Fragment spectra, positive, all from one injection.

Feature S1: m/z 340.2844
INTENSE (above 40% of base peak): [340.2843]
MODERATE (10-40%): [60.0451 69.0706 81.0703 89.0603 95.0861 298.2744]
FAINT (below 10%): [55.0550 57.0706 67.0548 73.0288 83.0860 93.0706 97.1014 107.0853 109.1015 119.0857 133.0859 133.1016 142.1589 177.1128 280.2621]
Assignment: Composition C20H38NO3+; not identified further. (p = 0.99). Retention time: 7.6 min.
Fragment ions: m/z 55.0550 C4H7+; m/z 57.0706 C4H9+; m/z 60.0451 C2H6NO+; m/z 67.0548 C5H7+; m/z 69.0706 C5H9+; m/z 73.0288 C3H5O2+; m/z 81.0703 C6H9+; m/z 83.0860 C6H11+; m/z 93.0706 C7H9+; m/z 95.0861 C7H11+; m/z 97.1014 C7H13+; m/z 107.0853 C8H11+; m/z 109.1015 C8H13+; m/z 119.0857 C9H11+; m/z 133.1016 C10H13+; m/z 142.1589 C9H20N+; m/z 298.2744 C18H36NO2+; m/z 340.2843 precursor

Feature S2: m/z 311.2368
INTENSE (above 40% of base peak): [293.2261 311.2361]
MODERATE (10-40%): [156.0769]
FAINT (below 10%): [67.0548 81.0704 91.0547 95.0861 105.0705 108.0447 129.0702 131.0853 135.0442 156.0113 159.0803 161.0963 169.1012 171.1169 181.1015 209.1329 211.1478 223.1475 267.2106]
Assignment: Composition C22H31O+; not identified further. (p = 0.99). Retention time: 8.0 min.
Fragment ions: m/z 67.0548 C5H7+; m/z 81.0704 C6H9+; m/z 91.0547 C7H7+; m/z 95.0861 C7H11+; m/z 105.0705 C8H9+; m/z 129.0702 C10H9+; m/z 131.0853 C10H11+; m/z 159.0803 C11H11O+; m/z 161.0963 C11H13O+; m/z 169.1012 C13H13+; m/z 171.1169 C13H15+; m/z 181.1015 C14H13+; m/z 209.1329 C16H17+; m/z 211.1478 C16H19+; m/z 267.2106 C20H27+; m/z 293.2261 C22H29+; m/z 311.2361 precursor

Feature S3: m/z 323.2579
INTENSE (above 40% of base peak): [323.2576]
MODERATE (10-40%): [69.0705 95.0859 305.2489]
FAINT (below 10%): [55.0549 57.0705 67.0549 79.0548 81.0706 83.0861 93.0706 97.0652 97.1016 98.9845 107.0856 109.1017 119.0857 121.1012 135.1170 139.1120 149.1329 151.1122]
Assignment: Composition C20H35O3+; not identified further. Class: Hydroxy acids and derivatives. (p = 1.00). Retention time: 8.2 min.
Fragment ions: m/z 55.0549 C4H7+; m/z 57.0705 C4H9+; m/z 67.0549 C5H7+; m/z 69.0705 C5H9+; m/z 79.0548 C6H7+; m/z 81.0706 C6H9+; m/z 83.0861 C6H11+; m/z 93.0706 C7H9+; m/z 95.0859 C7H11+; m/z 97.0652 C6H9O+; m/z 97.1016 C7H13+; m/z 107.0856 C8H11+; m/z 109.1017 C8H13+; m/z 119.0857 C9H11+; m/z 121.1012 C9H13+; m/z 135.1170 C10H15+; m/z 139.1120 C9H15O+; m/z 149.1329 C11H17+; m/z 151.1122 C10H15O+; m/z 305.2489 C20H33O2+; m/z 323.2576 precursor

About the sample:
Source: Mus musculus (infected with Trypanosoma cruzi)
Acquired on: Q Exactive
Material: blood plasma
Treatment: untreated
Extract: methanol (100%)
Method: polar C18, positive mode, Q Exactive
Health: acute Chagas disease
Latitude and longitude as deposited: 35.19 N, 97.44 W
Study: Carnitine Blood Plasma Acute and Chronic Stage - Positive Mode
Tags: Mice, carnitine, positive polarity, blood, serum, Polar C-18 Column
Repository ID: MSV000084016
